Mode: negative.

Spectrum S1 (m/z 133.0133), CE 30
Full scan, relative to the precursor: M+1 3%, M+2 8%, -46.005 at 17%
133.0133:47[C4H5O5- precursor] 115.0027:100[C4H3O4- (loss of H2O)] 110.8545:5 89.0234:8[C3H5O3- (loss of CO2)] 72.9920:10[C2HO3- (loss of C2H4O2)] 71.0128:40[C3H3O2- (loss of CH2O3)]
Result: The ion is C4H5O5-. Likely class: Hydroxy acids and derivatives. Eluted at 13.6 min.

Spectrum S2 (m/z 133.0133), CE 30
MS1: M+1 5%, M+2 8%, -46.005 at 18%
133.0133:54[C4H5O5- precursor] 124.1317:6 118.0586:5 115.0026:100[C4H3O4- (loss of H2O)] 105.0454:5 89.0234:7[C3H5O3- (loss of CO2)] 86.9874:6 74.9401:4 72.9921:8[C2HO3- (loss of C2H4O2)] 71.0128:39[C3H3O2- (loss of CH2O3)] 60.0624:5
Result: The ion is C4H5O5-. Eluted at 13.7 min.

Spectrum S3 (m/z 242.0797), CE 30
168.0422:61[C4H11NO4P- (loss of C3H6O2)] 78.9580:38[O3P-] 59.0127:100[C2H3O2-]
Result: The ion is C7H17NO6P-. Eluted at 14.5 min.

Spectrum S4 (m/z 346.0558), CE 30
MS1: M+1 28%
346.0555:30[C10H13N5O7P- precursor] 292.8910:7 211.0010:5 150.9790:3[C3H4O5P-] 134.0462:8[C5H4N5-] 96.9686:34[H2O4P-] 78.9580:100[O3P-] 59.0127:3
Result: [M-H]-, C10H14N5O7P, Nc1ncnc2c1ncn2C1OC(COP(=O)(O)O)C(O)C1O, adenosine 5'-monophosphate [level 2] The isomer 3'-AMP (Nc1ncnc2c1ncn2C1OC(CO)C(OP(=O)(O)O)C1O) fits about as well. Eluted at 13.6 min.

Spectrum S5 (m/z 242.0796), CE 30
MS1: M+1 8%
168.0424:52[C4H11NO4P- (loss of C3H6O2)] 78.9580:40[O3P-] 59.0127:100[C2H3O2-]
Result: The ion is C7H17NO6P-. Eluted at 14.4 min.

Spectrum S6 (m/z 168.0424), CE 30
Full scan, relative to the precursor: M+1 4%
168.0425:14[C4H11NO4P- precursor] 82.9531:9 78.9580:100[O3P- (loss of C4H11NO)] 61.9873:6
Result: C4H11NO4P-; most likely C4H12NO4P as [M-H]-. No structure assigned. Eluted at 14.3 min.
Ranked candidates for C4H12NO4P [M-H]-: 0.41 Demanyl phosphate, CN(C)CCOP(=O)(O)O | 0.04 (2-amino-2-methylpropyl) dihydrogen phosphate, CC(C)(N)COP(=O)(O)O | 0.55 none of these

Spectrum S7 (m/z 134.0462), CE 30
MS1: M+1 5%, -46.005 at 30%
134.0463:100[C5H4N5- precursor] 119.0971:1 107.0353:11[C4H3N4- (loss of HCN)] 92.0245:2[C4H2N3- (loss of CH2N2)] 91.0347:1
Result: The ion is C5H4N5-. Eluted at 20.8 min.

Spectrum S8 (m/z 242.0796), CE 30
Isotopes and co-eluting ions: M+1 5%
168.0423:57[C4H11NO4P- (loss of C3H6O2)] 78.9580:41[O3P-] 59.0128:100[C2H3O2-]
Result: The ion is C7H17NO6P-. Eluted at 14.2 min.

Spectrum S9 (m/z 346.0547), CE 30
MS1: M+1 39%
346.0558:32[C10H13N5O7P- precursor] 292.8918:6 211.0010:5[C6H4N4O3P-] 150.9795:4[C3H4O5P-] 134.0462:5[C5H4N5-] 96.9686:34[H2O4P-] 78.9580:100[O3P-]
Result: Level 2: adenosine 5'-monophosphate | C10H14N5O7P | [M-H]- | Nc1ncnc2c1ncn2C1OC(COP(=O)(O)O)C(O)C1O Could also be 3'-AMP (Nc1ncnc2c1ncn2C1OC(CO)C(OP(=O)(O)O)C1O). Eluted at 13.9 min.

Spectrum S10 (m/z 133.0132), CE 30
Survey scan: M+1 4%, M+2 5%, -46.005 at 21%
133.0133:44[C4H5O5- precursor] 115.0025:100[C4H3O4- (loss of H2O)] 112.9303:5 89.0234:8[C3H5O3- (loss of CO2)] 82.8750:5 72.9920:7[C2HO3- (loss of C2H4O2)] 71.0128:31[C3H3O2- (loss of CH2O3)]
Result: The ion is C4H5O5-. Eluted at 14.0 min.

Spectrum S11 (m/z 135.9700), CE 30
135.9701:100[C2H2NO4S- precursor] 109.9412:2 105.9596:2[CNO3S- (loss of CH2O)] 94.9797:2 80.9642:8[HO3S- (loss of C2HNO)] 61.0815:2
Result: C2H2NO4S-; most likely C2H3NO4S as [M-H]-. No structure assigned. Eluted at 23.0 min.
Ranked candidates for C2H3NO4S [M-H]-: 0.19 isocyanatomethanesulfonic acid, O=C=NCS(=O)(=O)O | 0.05 O=C1COS(=O)(=O)N1 (in silico) | 0.76 none of these

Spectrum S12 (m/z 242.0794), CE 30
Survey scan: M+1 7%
168.0424:59[C4H11NO4P- (loss of C3H6O2)] 78.9580:36[O3P-] 59.0127:100[C2H3O2-]
Result: The ion is C7H17NO6P-. Eluted at 14.4 min.

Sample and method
Organism: Mus musculus
Instrument: Thermo Q Exactive HF-X Orbitrap
Preparation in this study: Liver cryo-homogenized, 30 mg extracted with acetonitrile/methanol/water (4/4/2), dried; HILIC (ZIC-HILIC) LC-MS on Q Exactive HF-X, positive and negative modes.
This injection: material: Liver; method: HILIC negative mode; extract: acetonitrile/methanol/water 4/4/2; genotype: hepatic Pptc7 knockout; treatment: fasting 18 h
Study: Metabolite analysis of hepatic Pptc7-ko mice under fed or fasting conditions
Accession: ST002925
